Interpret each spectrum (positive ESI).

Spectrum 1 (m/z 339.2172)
**Large, over 30%** 149.0597 [C9H9O2+] 339.2141 [C19H31O5+ precursor] 95.0855 [C7H11+] 113.0596 [C6H9O2+] 81.0700 [C6H9+] 157.0861 [C8H13O3+] 107.0854 [C8H11+]
**Medium, 5 to 30%** 99.0804 [C6H11O+] 99.0440 [C5H7O2+] 125.0960 109.0647 [C7H9O+] 93.0699 [C7H9+] 123.0804 71.0858 [C5H11+] 109.1011 [C8H13+] 85.0649 [C5H9O+] 133.1012 121.1011 155.1065 [C9H15O2+] 95.0491 [C6H7O+] 149.0958 153.0908 [C9H13O2+] 119.0854 [C9H11+] 127.1117 [C8H15O+] 111.0804 [C7H11O+] 111.0440 [C6H7O2+] 161.0959 [C11H13O+] 137.0960 [C9H13O+] 135.0803 71.0494 [C4H7O+] 163.1114 [C11H15O+] 151.1117 [C10H15O+] 135.1167 [C10H15+] 165.1275 [C11H17O+] 105.0698 [C8H9+] 179.1065 [C11H15O2+]
Result: Ion C19H31O5+, likely [M+H]+ of C19H30O5; structure open. Estimated probability 0.92. Eluted at 3.3 min.

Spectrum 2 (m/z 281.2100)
**Large, over 30%** 69.0701 [C5H9+] 83.0856 [C6H11+] 97.1012 [C7H13+] 95.0855 [C7H11+] 81.0700 [C6H9+] 57.0703 [C4H9+] 109.1012 [C8H13+] 55.0547 [C4H7+] 133.1011
**Medium, 5 to 30%** 71.0858 [C5H11+] 111.1168 [C8H15+] 93.0699 [C7H9+] 67.0545 [C5H7+] 121.1011 107.0855 [C8H11+] 147.1168 [C11H15+] 119.0856 [C9H11+] 127.1117 [C8H15O+] 161.1325 245.2262 123.1168 [C9H15+] 105.0699 [C8H9+] 135.1168 [C10H15+] 151.1118 [C10H15O+] 165.1274 281.2105 [C17H29O3+ precursor] 99.0804 [C6H11O+] 85.1012 [C6H13+] 149.1325 [C11H17+] 175.1482 97.0648 [C6H9O+] 123.0805 263.2004 137.0961 [C9H13O+] 111.0804 [C7H11O+] 263.2368
Result: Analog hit: MG 16:1 | [M+H-H2O]+ | delta -30.0470 | -C2H6. Ion formula C17H29O3+. Treat the relationship as a lead only. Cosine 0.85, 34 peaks. Eluted at 3.7 min.

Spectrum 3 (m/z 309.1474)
**Large, over 30%** 309.1472 [C20H21O3+ precursor] 137.0597 [C8H9O2+] 162.0676 133.0648 [C9H9O+] 107.0491 [C7H7O+] 235.0753 [C16H11O2+ (C4H10O lost)] 161.0598 [C10H9O2+]
**Medium, 5 to 30%** 147.0805 [C10H11O+] 185.0961 [C13H13O+] 147.0441 [C9H7O2+] 267.1010 [C17H15O3+ (C3H6 lost)] 105.0699 [C8H9+] 229.0859 [C14H13O3+ (C6H8 lost)] 277.1219 [C19H17O2+ (CH4O lost)] 291.1943 255.1013 [C16H15O3+ (C4H6 lost)] 163.0751 [C10H11O2+] 131.0492 [C9H7O+] 157.0649 [C11H9O+] 131.0855 [C10H11+] 249.1272 [C18H17O+ (C2H4O2 lost)] 171.0804 [C12H11O+] 93.0699 [C7H9+] 91.0542 [C7H7+] 207.0807 [C15H11O+] 159.0805 [C11H11O+] 135.0806 175.0756 [C11H11O2+] 157.1013 [C12H13+] 236.0795 95.0856 [C7H11+] 99.0804 [C6H11O+] 81.0700 [C6H9+] 149.0599 [C9H9O2+] 117.0699 [C9H9+] 121.0648 [C8H9O+]
Result: The ion is C20H21O3+. Estimated probability 0.98. Eluted at 3.4 min.

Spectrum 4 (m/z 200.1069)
**Large, over 30%** 200.1070 [C13H14NO+ precursor]
**Medium, 5 to 30%** 109.0523 108.0443 [C6H6NO+ (C7H8 lost)] 106.0650 [C7H8N+ (C6H6O lost)]
**Small, up to 5%** 95.0855 [C7H11+] 93.0699 [C7H9+] 81.0700 [C6H9+] 107.0854 [C8H11+ (C5H3NO lost)] 57.0703 [C4H9+] 109.1012 107.0735 97.0648 [C6H9O+] 95.0491 [C6H7O+] 69.0702 [C5H9+] 127.0390 145.1012 [C11H13+ (C2HNO lost)] 99.0804 111.0804 [C7H11O+ (C6H3N lost)] 83.0856 121.1011 55.0547 [C4H7+] 99.0440 135.0805 71.0494 [C4H7O+] 67.0545 [C5H7+] 79.0544 [C6H7+] 123.0803 110.0556 119.0855 [C9H11+ (C4H3NO lost)] 181.0860 57.0339 [C3H5O+] 137.0962 159.1167 135.1168 71.0858 185.0833
Result: Ion C13H14NO+, likely [M+H]+ of C13H13NO; structure open. Estimated probability 1.00. Eluted at 3.2 min.

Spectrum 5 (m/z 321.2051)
**Large, over 30%** 321.2036 [C19H29O4+ precursor]
**Medium, 5 to 30%** 211.1329 [C12H19O3+] 81.0700 [C6H9+] 133.1012 109.0648 [C7H9O+] 107.0855 [C8H11+] 95.0855 [C7H11+] 93.0699 [C7H9+] 109.1012 [C8H13+] 99.0805 [C6H11O+] 71.0858 [C5H11+] 151.1118 [C10H15O+] 135.0804 85.0649 [C5H9O+] 95.0492 [C6H7O+] 193.1223 [C12H17O2+] 127.1117 [C8H15O+] 123.0804 121.1012 303.1948 [C19H27O3+ (H2O lost)] 125.0961 119.0856 [C9H11+] 105.0698 [C8H9+] 147.1168 [C11H15+] 149.0963 151.0753 [C9H11O2+] 111.0804 [C7H11O+] 83.0492 [C5H7O+] 83.0856 [C6H11+] 69.0702 [C5H9+] 99.0442 [C5H7O2+] 145.1010 [C11H13+] 71.0495 [C4H7O+] 175.1118 [C12H15O+] 97.0648 [C6H9O+] 137.0964 [C9H13O+]
Result: Ion C19H29O4+, likely [M+H]+ of C19H28O4; structure open. Estimated probability 0.84. Eluted at 3.4 min.

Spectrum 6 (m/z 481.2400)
**Large, over 30%** 481.2363 [C23H38NaO9+ precursor]
**Medium, 5 to 30%** 125.0961 107.0855 [C8H11+] 99.0440 [C5H7O2+] 127.1117 [C8H15O+] 149.0960 93.0698 [C7H9+] 123.0804 95.0855 [C7H11+] 109.1013 [C8H13+] 109.0648 [C7H9O+] 135.0804 85.0649 [C5H9O+] 121.1011 81.0701 [C6H9+] 133.1012 95.0491 [C6H7O+] 155.1066 [C9H15O2+] 153.0910 [C9H13O2+] 123.0419 [C5H8NaO2+] 163.1118 [C11H15O+] 145.1012 [C11H13+] 71.0495 [C4H7O+] 183.1004 119.0856 [C9H11+] 99.0804 [C6H11O+] 111.0804 [C7H11O+] 147.1169 [C11H15+] 165.0912 [C10H13O2+] 127.0753 [C7H11O2+] 105.0699 [C8H9+] 97.0648 [C6H9O+] 151.1118 [C10H15O+] 137.0964 [C9H13O+] 125.0597 [C7H9O2+] 83.0493 [C5H7O+]
Result: The ion is C23H38NaO9+. This ion alone may not settle the call. Estimated probability 0.94. Eluted at 3.3 min.

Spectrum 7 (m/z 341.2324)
**Large, over 30%** 99.0804 [C6H11O+] 95.0855 [C7H11+] 81.0700 [C6H9+] 107.0855 [C8H11+] 71.0858 [C5H11+] 109.1012 [C8H13+]
**Medium, 5 to 30%** 125.0961 57.0704 [C4H9+] 71.0494 [C4H7O+] 93.0699 [C7H9+] 121.1012 165.1273 [C11H17O+] 133.1012 127.1117 [C8H15O+] 67.0545 [C5H7+] 99.0440 [C5H7O2+] 69.0701 [C5H9+] 153.0910 [C9H13O2+] 119.0856 [C9H11+] 123.0804 109.0647 [C7H9O+] 97.0648 [C6H9O+] 307.2255 147.1168 [C11H15+] 135.1168 [C10H15+] 83.0857 [C6H11+] 123.1169 [C9H15+] 169.1226 [C10H17O2+] 97.1012 [C7H13+] 149.0960 139.1118 [C9H15O+] 111.0805 [C7H11O+] 141.0910 [C8H13O2+] 137.0962 [C9H13O+] 151.1117 [C10H15O+] 105.0700 [C8H9+]
Result: The ion is C19H33O5+. Estimated probability 0.98. Eluted at 3.9 min.

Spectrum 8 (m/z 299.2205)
**Large, over 30%** 97.1012 [C7H13+] 83.0856 [C6H11+] 69.0701 [C5H9+] 95.0855 [C7H11+] 99.0804 [C6H11O+] 81.0700 [C6H9+] 71.0858 [C5H11+] 125.0960 109.1012 [C8H13+] 111.1168 [C8H15+] 107.0491 [C7H7O+] 55.0547 [C4H7+]
**Medium, 5 to 30%** 189.1121 [C9H17O4+] 67.0545 [C5H7+] 133.1012 107.0855 [C8H11+] 57.0703 [C4H9+] 93.0699 [C7H9+] 245.2262 123.1167 [C9H15+] 121.1011 263.2364 147.1168 [C11H15+] 119.0855 [C9H11+] 151.1117 [C10H15O+] 299.2217 [C17H31O4+ precursor] 189.1637 161.1325 [C12H17+] 111.0804 [C7H11O+] 135.1168 [C10H15+] 149.1325 [C11H17+] 97.0648 [C6H9O+] 105.0698 [C8H9+] 139.1117 [C9H15O+] 137.0961 [C9H13O+] 175.1479
Result: Level 3: related to FA 18:2;O, with +O -CH2 (+1.9793 Da). Likely C17H30O4, observed as [M+H]+. The scaffold is a hypothesis. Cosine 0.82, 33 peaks. Eluted at 3.5 min.

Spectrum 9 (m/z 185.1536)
**Large, over 30%** 69.0702 [C5H9+] 139.1118 [C9H15O+ (C2H6O lost)] 157.1224 [C9H17O2+ (C2H4 lost)] 185.1536 [C11H21O2+ precursor] 93.0699 [C7H9+ (C4H12O2 lost)] 121.1012 101.0597 [C5H9O2+ (C6H12 lost)] 97.1012 [C7H13+ (C4H8O2 lost)] 81.0700 [C6H9+] 95.0855 [C7H11+ (C4H10O2 lost)] 83.0492 [C5H7O+] 97.0647 [C6H9O+ (C5H12O lost)] 55.0547 [C4H7+]
**Medium, 5 to 30%** 99.0804 [C6H11O+ (C5H10O lost)] 79.0544 [C6H7+] 107.0856 [C8H11+ (C3H10O2 lost)] 71.0858 [C5H11+] 105.0337 83.0857 [C6H11+] 87.0441 [C4H7O2+ (C7H14 lost)] 106.0369 67.0546 [C5H7+] 125.0598 71.0494 [C4H7O+] 57.0703 [C4H9+] 125.0960 167.1067 85.0648 [C5H9O+] 117.9795 149.1325 [C11H17+ (2 H2O lost)] 123.1167 [C9H15+ (C2H6O2 lost)] 111.0803 [C7H11O+ (C4H10O lost)] 57.0340 [C3H5O+] 84.9598 140.1152 158.1255
Result: The ion is C11H21O2+. Estimated probability 0.99. Eluted at 3.9 min.

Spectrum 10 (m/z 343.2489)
**Large, over 30%** 109.1012 [C8H13+] 95.0855 [C7H11+] 125.0960 155.1066 [C9H15O2+] 189.1121 [C9H17O4+] 57.0703 [C4H9+] 97.1012 [C7H13+] 151.0754 [C9H11O2+] 67.0545 [C5H7+] 137.0961 [C9H13O+] 127.1117 [C8H15O+]
**Medium, 5 to 30%** 163.0753 [C10H11O2+] 107.0855 [C8H11+] 93.0698 [C7H9+] 81.0700 [C6H9+] 325.2005 83.0856 [C6H11+] 55.0547 [C4H7+] 105.0335 [C7H5O+] 79.0544 [C6H7+] 227.1277 [C12H19O4+] 343.2485 [C19H35O5+ precursor] 209.1171 171.1015 [C9H15O3+] 109.0648 [C7H9O+] 119.0855 [C9H11+] 133.1010 121.1012 163.1116 [C11H15O+] 69.0701 [C5H9+] 135.1167 [C10H15+] 110.1044 143.1066 [C8H15O2+] 99.0804 [C6H11O+] 99.0440 [C5H7O2+] 151.1115 [C10H15O+]
Result: The ion is C19H35O5+. Estimated probability 1.00. Eluted at 3.7 min.

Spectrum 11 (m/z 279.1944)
**Large, over 30%** 81.0700 [C6H9+] 95.0855 [C7H11+] 67.0545 [C5H7+] 109.1012 [C8H13+] 71.0858 [C5H11+] 99.0804 [C6H11O+] 109.0648 [C7H9O+] 121.1011
**Medium, 5 to 30%** 107.0855 [C8H11+] 93.0699 [C7H9+] 123.1167 [C9H15+] 147.1168 [C11H15+] 163.1117 [C11H15O+] 69.0702 [C5H9+] 135.1167 [C10H15+] 279.1955 [C17H27O3+ precursor] 127.1117 261.1852 [C17H25O2+ (H2O lost)] 133.1012 119.0855 [C9H11+] 105.0698 [C8H9+] 137.1324 145.1011 [C11H13+] 151.1118 [C10H15O+] 165.1274 [C11H17O+] 71.0494 [C4H7O+] 79.0544 [C6H7+] 83.0856 [C6H11+] 111.0804 57.0703 [C4H9+] 131.0856 [C10H11+] 149.0962 149.1325 [C11H17+] 173.1325 159.1167 [C12H15+] 85.0648
Result: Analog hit: FA 18:3;O | [M+H]+ | delta -16.0313 | -CH4. Ion C17H27O3+, neutral C17H26O3. The link is tentative. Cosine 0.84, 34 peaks. Eluted at 3.5 min.

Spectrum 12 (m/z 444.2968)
**Large, over 30%** 59.0496 [C3H7O+] 99.0441 [C5H7O2+] 125.0961 93.0699 [C7H9+] 107.0855 [C8H11+] 95.0855 [C7H11+] 81.0701 [C6H9+] 121.1011 123.0805 133.1012 109.1012 [C8H13+] 71.0494 [C4H7O+] 109.0648 [C7H9O+]
**Medium, 5 to 30%** 83.0493 [C5H7O+] 97.0648 [C6H9O+] 85.0648 [C5H9O+] 151.1118 [C10H15O+] 119.0856 [C9H11+] 127.0753 [C7H11O2+] 111.0804 [C7H11O+] 149.0964 99.0805 [C6H11O+] 137.0960 [C9H13O+] 127.1117 [C8H15O+] 95.0491 [C6H7O+] 155.1064 [C9H15O2+] 147.1167 [C11H15+] 105.0700 [C8H9+] 153.0911 [C9H13O2+] 145.1015 [C11H13+] 163.1117 [C11H15O+] 135.0803 67.0545 [C5H7+] 165.1273 [C11H17O+] 83.0857 [C6H11+] 135.1169 [C10H15+]
Result: Ion C23H42NO7+, likely [M+NH4]+ of C23H38O7; structure open. Estimated probability 0.95. Eluted at 3.4 min.

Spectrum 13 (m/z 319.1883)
**Large, over 30%** 319.1879 [C17H28NaO4+ precursor] 127.0753 [C7H11O2+]
**Medium, 5 to 30%** 81.0700 [C6H9+] 113.0597 [C6H9O2+] 99.0805 [C6H11O+] 125.0961 97.1012 [C7H13+] 107.0855 [C8H11+] 95.0855 [C7H11+] 69.0702 [C5H9+] 71.0858 [C5H11+] 109.0648 [C7H9O+] 83.0856 [C6H11+] 93.0699 [C7H9+] 109.1012 [C8H13+] 123.1167 [C9H15+] 67.0546 [C5H7+] 121.1011 123.0803 85.0648 [C5H9O+] 55.0547 [C4H7+] 99.0440 [C5H7O2+] 98.1044 135.0803 105.0700 [C8H9+] 119.0855 [C9H11+] 133.1011 127.1116 [C8H15O+] 143.1066 [C8H15O2+]
**Small, up to 5%** 149.0965 71.0494 [C4H7O+] 83.0492 [C5H7O+] 141.0909 [C8H13O2+] 57.0704 [C4H9+] 155.1066 [C9H15O2+] 153.0911 [C9H13O2+]
Result: Ion C17H28NaO4+, likely [M+Na]+ of C17H28O4; structure open. Estimated probability 0.90. Eluted at 3.5 min.

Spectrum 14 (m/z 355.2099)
**Large, over 30%** 355.2098 [C19H31O6+ precursor]
**Medium, 5 to 30%** 95.0855 [C7H11+] 81.0700 [C6H9+] 93.0699 [C7H9+] 111.0805 [C7H11O+] 123.0805 99.0441 [C5H7O2+] 107.0855 [C8H11+] 163.0754 [C10H11O2+] 99.0804 [C6H11O+] 109.1012 [C8H13+] 121.1011 71.0858 [C5H11+] 127.0754 [C7H11O2+] 125.0962 109.0648 [C7H9O+] 97.0648 [C6H9O+] 95.0491 [C6H7O+] 151.1117 [C10H15O+] 119.0856 [C9H11+] 133.1012
**Small, up to 5%** 85.0648 [C5H9O+] 149.0961 71.0494 [C4H7O+] 155.1066 [C9H15O2+] 147.1170 [C11H15+] 149.0600 [C9H9O2+] 163.1116 [C11H15O+] 167.1066 [C10H15O2+] 137.0960 [C9H13O+] 67.0545 [C5H7+] 153.0912 [C9H13O2+] 139.1118 [C9H15O+] 127.1118 [C8H15O+] 83.0493 [C5H7O+] 135.0804
Result: Ion formula probably C19H31O6+. This ion alone may not settle the call. Estimated probability 0.80. Eluted at 3.6 min.

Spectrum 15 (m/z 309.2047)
**Large, over 30%** 147.1169 [C11H15+] 309.2034 [C18H29O4+ precursor] 291.1949 [C18H27O3+ (H2O lost)] 99.0804 [C6H11O+] 71.0858 95.0855 [C7H11+]
**Medium, 5 to 30%** 273.1844 [C18H25O2+ (2 H2O lost)] 81.0700 [C6H9+] 107.0855 [C8H11+] 193.1225 93.0699 [C7H9+] 131.0856 [C10H11+] 121.1011 119.0856 [C9H11+] 105.0699 [C8H9+] 133.1011 109.1012 [C8H13+] 125.0961 245.1899 [C17H25O+ (CH2O2 + H2O lost)] 123.0805 175.1119 [C12H15O+] 67.0545 [C5H7+] 109.0648 [C7H9O+] 149.0962 99.0441 151.1117 [C10H15O+] 95.0492 [C6H7O+] 135.0804 91.0542 [C7H7+] 127.1117 292.1986 145.1013 [C11H13+] 85.0649 [C5H9O+] 137.0960 [C9H13O+] 139.1116 [C9H15O+] 111.0805 [C7H11O+]
Result: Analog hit: FA 18:2;O3 | [M+H-2H2O]+ | delta +15.9949 | +O. Ion formula C18H29O4+. The formula is firmer than the structure. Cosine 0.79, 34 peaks. Eluted at 3.5 min.

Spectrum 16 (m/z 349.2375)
**Large, over 30%** 105.0335 [C7H5O+] 149.0597 [C9H9O2+] 349.2359 [C21H33O4+ precursor] 95.0855 [C7H11+] 107.0855 [C8H11+] 109.1012 [C8H13+] 93.0699 [C7H9+] 81.0700 [C6H9+] 71.0858 [C5H11+] 247.1685 [C16H23O2+] 99.0804 [C6H11O+] 125.0961
**Medium, 5 to 30%** 123.0802 99.0441 [C5H7O2+] 69.0701 [C5H9+] 95.0491 [C6H7O+] 105.0700 [C8H9+] 133.1011 121.1013 109.0647 [C7H9O+] 163.1117 [C11H15O+] 119.0856 [C9H11+] 85.0648 [C5H9O+] 149.0959 97.0647 [C6H9O+] 191.1068 [C12H15O2+] 149.1326 [C11H17+] 135.0805 209.1165 [C12H17O3+] 135.1168 [C10H15+] 145.1014 [C11H13+] 331.2272 [C21H31O3+ (H2O lost)] 83.0855 [C6H11+] 131.0852 [C10H11+] 147.1167 [C11H15+] 67.0544 [C5H7+]
Result: Ion formula probably C21H33O4+. Estimated probability 0.81. Eluted at 3.8 min.

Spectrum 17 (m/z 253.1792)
**Large, over 30%** 235.1691 [C15H23O2+ (H2O lost)] 253.1798 [C15H25O3+ precursor] 95.0855 [C7H11+] 125.0596 [C7H9O2+] 81.0700 [C6H9+] 107.0855 [C8H11+] 133.1011 93.0699 [C7H9+] 123.0803 97.0648 [C6H9O+] 69.0702 [C5H9+] 109.1011 [C8H13+] 121.1011 71.0858 [C5H11+] 235.1333 119.0855 [C9H11+] 85.0648 [C5H9O+] 99.0804 [C6H11O+] 85.1013 [C6H13+] 207.1742 [C14H23O+ (CH2O2 lost)] 109.0648 [C7H9O+] 67.0545 [C5H7+] 113.0961 [C7H13O+] 105.0698 [C8H9+]
**Medium, 5 to 30%** 57.0703 [C4H9+] 137.0961 [C9H13O+] 217.1587 [C15H21O+ (2 H2O lost)] 55.0547 [C4H7+] 99.0440 [C5H7O2+] 159.1168 [C12H15+ (C3H10O3 lost)] 147.1169 [C11H15+] 193.1586 [C13H21O+ (C2H4O2 lost)] 83.0856 [C6H11+] 175.1481 [C13H19+ (C2H6O3 lost)] 189.1637 [C14H21+ (CH2O2 + H2O lost)] 151.1116 [C10H15O+]
Result: The ion is C15H25O3+. Estimated probability 1.00. Eluted at 3.3 min.

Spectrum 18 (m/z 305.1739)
**Large, over 30%** 57.0703 [C4H9+] 305.1721 [C18H25O4+ precursor] 85.0648 [C5H9O+] 221.1174 [C13H17O3+ (C5H8O lost)] 287.1635 [C18H23O3+ (H2O lost)] 93.0699 [C7H9+] 95.0855 [C7H11+] 81.0700 [C6H9+] 179.0704 [C10H11O3+] 107.0855 [C8H11+] 259.1691 [C17H23O2+ (CH2O2 lost)] 55.0547 [C4H7+] 67.0545 [C5H7+] 153.0911 [C9H13O2+] 109.1012 [C8H13+] 69.0701 [C5H9+] 83.0856 [C6H11+] 135.0803 71.0857 [C5H11+] 119.0855 [C9H11+] 123.0804 121.1011
**Medium, 5 to 30%** 99.0803 [C6H11O+] 161.0599 [C10H9O2+] 219.1380 [C14H19O2+ (C4H6O2 lost)] 109.0647 [C7H9O+] 125.0961 97.1012 [C7H13+] 105.0699 [C8H9+] 207.1010 [C12H15O3+ (C6H10O lost)] 165.0908 [C10H13O2+] 133.1010 135.1166 [C10H15+] 95.0490 [C6H7O+] 111.0804 [C7H11O+] 195.1012 [C11H15O3+]
Result: Ion formula probably C18H25O4+. Estimated probability 0.78. Eluted at 3.6 min.

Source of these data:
Species: Homo sapiens
Instrument: Q Exactive
Sample: material: oral cavity swab; time: day 3; extract: ethanol-water (9:1); method: C18 reverse phase, positive ESI, Q Exactive
Keywords: SEED, untargeted metabolomics, fecal
Repository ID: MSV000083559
